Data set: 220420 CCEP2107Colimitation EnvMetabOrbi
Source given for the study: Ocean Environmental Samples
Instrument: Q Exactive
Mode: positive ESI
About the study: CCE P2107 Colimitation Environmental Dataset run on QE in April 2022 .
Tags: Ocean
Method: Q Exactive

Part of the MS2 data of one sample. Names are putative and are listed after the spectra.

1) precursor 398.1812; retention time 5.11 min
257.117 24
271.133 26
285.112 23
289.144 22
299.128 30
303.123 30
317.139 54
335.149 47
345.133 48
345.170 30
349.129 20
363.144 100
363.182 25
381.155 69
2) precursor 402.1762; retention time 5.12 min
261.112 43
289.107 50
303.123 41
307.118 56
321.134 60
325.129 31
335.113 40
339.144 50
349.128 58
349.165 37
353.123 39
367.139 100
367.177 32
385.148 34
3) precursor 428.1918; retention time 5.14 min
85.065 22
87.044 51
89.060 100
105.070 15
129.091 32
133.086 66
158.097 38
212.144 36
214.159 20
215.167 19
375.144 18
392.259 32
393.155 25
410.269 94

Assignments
1 (398.1812): Ion C19H28NO8+, likely [M+NH4]+ of C19H24O8; structure open.
Peak formulas, by exact mass: 257.117 = C16H17O3+ (C3H11NO5 lost); 271.133 = C17H19O3+ (C2H9NO5 lost); 285.112 = C17H17O4+ (C2H11NO4 lost); 289.144 = C17H21O4+ (C2H7NO4 lost); 299.128 = C18H19O4+ (CH9NO4 lost); 303.123 = C17H19O5+ (C2H9NO3 lost); 317.139 = C18H21O5+ (CH7NO3 lost); 335.149 = C18H23O6+ (CH5NO2 lost); 345.133 = C19H21O6+ (2 H2O + NH3 lost); 349.129 = C18H21O7+ (CH7NO lost); 363.144 = C19H23O7+ (H2O + NH3 lost); 381.155 = C19H25O8+ (NH3 lost)
2 (402.1762): Ion C18H28NO9+, likely [M+NH4]+ of C18H24O9; structure open.
Peak formulas, by exact mass: 261.112 = C15H17O4+ (C3H11NO5 lost); 289.107 = C16H17O5+ (C2H11NO4 lost); 303.123 = C17H19O5+ (CH9NO4 lost); 307.118 = C16H19O6+ (C2H9NO3 lost); 321.134 = C17H21O6+ (CH7NO3 lost); 325.129 = C16H21O7+ (C2H7NO2 lost); 335.113 = C17H19O7+ (CH9NO2 lost); 339.144 = C17H23O7+ (CH5NO2 lost); 349.128 = C18H21O7+ (2 H2O + NH3 lost); 353.123 = C17H21O8+ (CH7NO lost); 367.139 = C18H23O8+ (H2O + NH3 lost)
3 (428.1918): Ion formula C20H30NO9+; adduct and structure open.
Peak formulas, by exact mass: 85.065 = C5H9O+; 87.044 = C4H7O2+; 89.060 = C4H9O2+; 105.070 = C8H9+; 129.091 = C7H13O2+; 133.086 = C6H13O3+; 158.097 = C11H12N+; 212.144 = C15H18N+; 214.159 = C15H20N+; 215.167 = C15H21N+•; 375.144 = C20H23O7+ (2 H2O + NH3 lost); 393.155 = C20H25O8+ (H2O + NH3 lost)
